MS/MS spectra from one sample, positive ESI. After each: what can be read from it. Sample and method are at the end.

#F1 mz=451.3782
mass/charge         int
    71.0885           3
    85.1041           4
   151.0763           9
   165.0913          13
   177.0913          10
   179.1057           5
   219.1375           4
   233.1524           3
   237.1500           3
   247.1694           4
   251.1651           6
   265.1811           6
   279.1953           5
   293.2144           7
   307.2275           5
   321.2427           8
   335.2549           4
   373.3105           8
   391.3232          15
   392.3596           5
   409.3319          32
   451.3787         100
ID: Best formula C28H50O4 as [M+H]+; not identified further. Elutes at 329 s.
Peak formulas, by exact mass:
- 451.3787 precursor
- 409.3319 C25H45O4+ loss of C3H6
- 391.3232 C25H43O3+ loss of C3H8O
- 373.3105 C25H41O2+ loss of C3H10O2
- 321.2427 C20H33O3+
- 307.2275 C19H31O3+
- 279.1953 C17H27O3+
- 265.1811 C16H25O3+
- 251.1651 C15H23O3+
- 247.1694 C16H23O2+
- 237.1500 C14H21O3+
- 233.1524 C15H21O2+
- 219.1375 C14H19O2+
- 177.0913 C11H13O2+
- 165.0913 C10H13O2+
- 151.0763 C9H11O2+

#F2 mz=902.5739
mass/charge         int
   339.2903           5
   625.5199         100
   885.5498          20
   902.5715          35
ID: Level 3: PI 38:5 | C47H81O13P | [M+NH4]+. Only the total of carbons and double bonds is known. Elutes at 329 s.
Peak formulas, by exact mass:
- 902.5715 precursor
- 885.5498 C47H82O13P+ loss of NH3
- 339.2903 C21H39O3+

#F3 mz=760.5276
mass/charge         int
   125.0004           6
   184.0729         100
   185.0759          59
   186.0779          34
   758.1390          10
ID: ether phosphatidylcholine; PC O-36:8; C44H74NO7P; [M+H]+. Sum composition; the individual chains are not resolved. Elutes at 373 s.
Peak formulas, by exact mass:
- 184.0729 C5H15NO4P+
- 125.0004 C2H6O4P+

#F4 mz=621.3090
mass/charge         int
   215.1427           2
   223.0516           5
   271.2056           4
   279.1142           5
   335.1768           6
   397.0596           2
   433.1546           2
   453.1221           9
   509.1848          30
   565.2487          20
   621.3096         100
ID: Ion C33H51O7P2+, likely [M+H]+ of C33H50O7P2; structure open. Estimated probability 0.94. Elutes at 286 s.
Ranked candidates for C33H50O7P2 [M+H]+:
- CC(C)(C)c1ccc(OP2OCC3(CO2)COP(=O)(Oc2ccc(C(C)(C)C)cc2C(C)(C)C)OC3)c(C(C)(C)C)c1, p=30%
- CC(C)(C)c1ccc(OP2(=O)OCC3(CO2)COP(=O)(c2ccc(C(C)(C)C)cc2C(C)(C)C)OC3)c(C(C)(C)C)c1 (in silico), p=4%
- something else, p=66%
Peak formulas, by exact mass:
- 621.3096 precursor
- 565.2487 C29H43O7P2+ loss of C4H8
- 509.1848 C25H35O7P2+
- 453.1221 C21H27O7P2+
- 433.1546 C19H31O7P2+
- 397.0596 C17H19O7P2+
- 279.1142 C15H20O3P+
- 271.2056 C19H27O+
- 223.0516 C11H12O3P+
- 215.1427 C15H19O+

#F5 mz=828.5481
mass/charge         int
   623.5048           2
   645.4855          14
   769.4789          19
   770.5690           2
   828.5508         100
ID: Ion C46H80NNaO8P+, likely [M+Na]+ of C46H80NO8P; structure open. Likely class: Glycerophospholipids. Estimated probability 0.92. Elutes at 359 s.
Peak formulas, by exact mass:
- 828.5508 precursor
- 769.4789 C43H71NaO8P+ loss of C3H9N

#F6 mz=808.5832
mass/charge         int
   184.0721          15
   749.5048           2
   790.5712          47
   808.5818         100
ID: Ion C46H83NO8P+, likely [M+H]+ of C46H82NO8P; structure open. Estimated probability 0.92. Elutes at 298 s.
Peak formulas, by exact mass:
- 808.5818 precursor
- 790.5712 C46H81NO7P+ loss of H2O
- 184.0721 C9H12O4+•

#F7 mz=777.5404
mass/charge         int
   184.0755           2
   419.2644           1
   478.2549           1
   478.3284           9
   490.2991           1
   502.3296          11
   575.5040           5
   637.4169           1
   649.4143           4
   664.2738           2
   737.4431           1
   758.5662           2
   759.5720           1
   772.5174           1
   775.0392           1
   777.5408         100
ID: No annotation. Elutes at 371 s.

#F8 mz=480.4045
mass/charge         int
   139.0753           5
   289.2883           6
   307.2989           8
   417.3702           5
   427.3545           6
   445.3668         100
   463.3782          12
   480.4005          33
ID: Best ion formula, uncertain: C29H54NO4+. Estimated probability 0.82. Elutes at 299 s.
Peak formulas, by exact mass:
- 480.4005 precursor
- 463.3782 C29H51O4+ loss of NH3
- 445.3668 C29H49O3+ loss of H2O + NH3
- 307.2989 C21H39O+
- 289.2883 C21H37+
- 139.0753 C8H11O2+

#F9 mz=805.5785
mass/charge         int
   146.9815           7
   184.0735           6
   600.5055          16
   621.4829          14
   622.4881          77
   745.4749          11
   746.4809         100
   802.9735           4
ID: Unassigned. Elutes at 353 s.

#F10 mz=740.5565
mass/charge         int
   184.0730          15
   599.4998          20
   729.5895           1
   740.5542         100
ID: Lipid: PC O-34:4 (C42H78NO7P, [M+H]+). Elutes at 355 s.
Peak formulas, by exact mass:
- 740.5542 precursor
- 184.0730 C5H15NO4P+

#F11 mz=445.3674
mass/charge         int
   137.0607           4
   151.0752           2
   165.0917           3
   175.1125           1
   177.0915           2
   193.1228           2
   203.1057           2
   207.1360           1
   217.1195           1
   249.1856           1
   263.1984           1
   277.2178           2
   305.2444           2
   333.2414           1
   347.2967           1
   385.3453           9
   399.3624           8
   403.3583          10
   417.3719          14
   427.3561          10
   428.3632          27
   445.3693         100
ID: The ion is C29H49O3+. Estimated probability 0.97. Elutes at 293 s.
Peak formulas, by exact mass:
- 445.3693 precursor
- 428.3632 C29H48O2+•
- 427.3561 C29H47O2+ loss of H2O
- 417.3719 C28H49O2+ loss of CO
- 403.3583 C27H47O2+ loss of C2H2O
- 399.3624 C28H47O+ loss of CH2O2
- 385.3453 C27H45O+ loss of C2H4O2
- 347.2967 C23H39O2+ loss of C6H10O
- 333.2414 C21H33O3+
- 277.2178 C18H29O2+
- 249.1856 C16H25O2+
- 203.1057 C13H15O2+
- 193.1228 C12H17O2+
- 177.0915 C11H13O2+
- 175.1125 C12H15O+
- 165.0917 C10H13O2+
- 151.0752 C9H11O2+
- 137.0607 C8H9O2+

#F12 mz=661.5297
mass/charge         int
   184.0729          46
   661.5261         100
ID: Ion C36H74N2O6P+, likely [M+H]+ of C36H73N2O6P; structure open. Estimated probability 0.99. Elutes at 282 s.
Peak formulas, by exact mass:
- 661.5261 precursor
- 184.0729 C5H15NO4P+

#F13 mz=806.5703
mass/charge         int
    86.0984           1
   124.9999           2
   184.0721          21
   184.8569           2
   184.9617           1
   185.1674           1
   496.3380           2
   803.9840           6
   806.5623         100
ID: phosphatidylcholine; PC 38:6; C46H80NO8P; [M+H]+. Elutes at 361 s.
Peak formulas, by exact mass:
- 806.5623 precursor
- 496.3380 C24H51NO7P+
- 184.0721 C9H12O4+•
- 124.9999 C2H6O4P+

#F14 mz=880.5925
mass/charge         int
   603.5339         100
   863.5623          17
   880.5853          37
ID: Ion C45H87NO13P+, likely [M+NH4]+ of C45H83O13P; structure open. Estimated probability 1.00. Elutes at 354 s.
Peak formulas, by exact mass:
- 880.5853 precursor
- 863.5623 C45H84O13P+ loss of NH3
- 603.5339 C39H71O4+

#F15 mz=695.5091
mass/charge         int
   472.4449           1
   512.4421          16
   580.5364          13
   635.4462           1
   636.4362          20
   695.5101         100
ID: Lipid SM 32:2;O2 (C37H73N2O6P, [M+Na]+); chains and positions are not fixed. Estimated probability 0.96. Elutes at 269 s.
Peak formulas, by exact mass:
- 695.5101 precursor
- 636.4362 C34H64NNaO6P+ loss of C3H9N
- 512.4421 C32H59NNaO2+

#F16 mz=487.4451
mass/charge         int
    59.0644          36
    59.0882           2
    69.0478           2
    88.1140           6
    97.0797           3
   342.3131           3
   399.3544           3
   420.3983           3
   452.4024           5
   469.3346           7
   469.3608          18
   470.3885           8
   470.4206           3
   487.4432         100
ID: Unknown. Elutes at 274 s.

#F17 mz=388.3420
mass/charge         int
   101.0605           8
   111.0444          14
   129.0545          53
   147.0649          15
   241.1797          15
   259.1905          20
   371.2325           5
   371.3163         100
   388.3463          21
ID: The ion is C22H46NO4+. Estimated probability 1.00. Elutes at 250 s.
Peak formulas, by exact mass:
- 388.3463 precursor
- 371.3163 C22H43O4+ loss of NH3
- 259.1905 C14H27O4+
- 147.0649 C6H11O4+
- 129.0545 C6H9O3+
- 111.0444 C6H7O2+
- 101.0605 C5H9O2+

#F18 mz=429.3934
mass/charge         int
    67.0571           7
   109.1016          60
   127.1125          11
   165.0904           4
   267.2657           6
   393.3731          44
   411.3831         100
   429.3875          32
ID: Ion C26H53O4+, likely [M+H]+ of C26H52O4; structure open. Estimated probability 1.00. Elutes at 273 s.
Peak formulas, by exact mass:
- 411.3831 C26H51O3+ loss of H2O
- 393.3731 C26H49O2+ loss of 2 H2O
- 127.1125 C8H15O+
- 109.1016 C8H13+

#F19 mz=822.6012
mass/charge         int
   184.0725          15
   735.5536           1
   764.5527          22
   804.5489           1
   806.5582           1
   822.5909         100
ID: Formula only (level 4): ion C47H85NO8P+; adduct uncertain. Elutes at 362 s.
Peak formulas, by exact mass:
- 184.0725 C5H15NO4P+

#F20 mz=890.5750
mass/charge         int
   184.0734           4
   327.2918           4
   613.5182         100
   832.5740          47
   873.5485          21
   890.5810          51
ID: The ion is C46H85NO13P+. Estimated probability 0.98. Elutes at 341 s.
Peak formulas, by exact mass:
- 890.5810 precursor
- 873.5485 C46H82O13P+ loss of NH3
- 613.5182 C40H69O4+
- 184.0734 C5H15NO4P+

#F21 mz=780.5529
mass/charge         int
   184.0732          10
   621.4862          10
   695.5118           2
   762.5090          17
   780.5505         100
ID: Fragments are those of a phosphatidylcholine. Mass fits PC 36:5, C44H78NO8P, as [M+H]+. Elutes at 269 s.
Peak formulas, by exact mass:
- 780.5505 precursor
- 184.0732 C5H15NO4P+

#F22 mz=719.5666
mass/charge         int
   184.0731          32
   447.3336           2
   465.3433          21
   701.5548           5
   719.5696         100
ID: Ion C39H80N2O7P+, likely [M+H]+ of C39H79N2O7P; structure open. Estimated probability 0.92. Elutes at 288 s.
Peak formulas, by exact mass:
- 719.5696 precursor
- 465.3433 C23H50N2O5P+
- 184.0731 C5H15NO4P+

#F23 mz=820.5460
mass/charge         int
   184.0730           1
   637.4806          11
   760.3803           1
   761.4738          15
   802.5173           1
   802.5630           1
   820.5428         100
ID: Ion C44H80NNaO9P+, likely [M+Na]+ of C44H80NO9P; structure open. Estimated probability 0.91. Elutes at 270 s.
Peak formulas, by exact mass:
- 820.5428 precursor
- 761.4738 C41H71NaO9P+ loss of C3H9N

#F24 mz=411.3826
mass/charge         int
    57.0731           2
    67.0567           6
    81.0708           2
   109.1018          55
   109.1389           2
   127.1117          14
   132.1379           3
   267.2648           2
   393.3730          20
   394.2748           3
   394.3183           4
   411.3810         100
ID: The ion is C26H51O3+. Another ion of the same compound would help confirm this. Estimated probability 0.96. Elutes at 273 s.
Peak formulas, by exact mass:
- 411.3810 precursor
- 393.3730 C26H49O2+ loss of H2O
- 127.1117 C8H15O+
- 109.1018 C8H13+
- 81.0708 C6H9+

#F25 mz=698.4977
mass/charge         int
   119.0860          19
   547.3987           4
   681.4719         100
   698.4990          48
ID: Best ion formula, uncertain: C42H68NO7+. Estimated probability 0.58. Elutes at 365 s.
Peak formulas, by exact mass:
- 698.4990 precursor
- 681.4719 C42H65O7+ loss of NH3
- 547.3987 C33H55O6+
- 119.0860 C9H11+

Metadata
This injection: run type: pooled QC
Study: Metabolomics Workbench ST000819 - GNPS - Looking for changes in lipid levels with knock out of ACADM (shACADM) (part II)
Tags: Metabolomics Workbench, ST000819, MS analysis
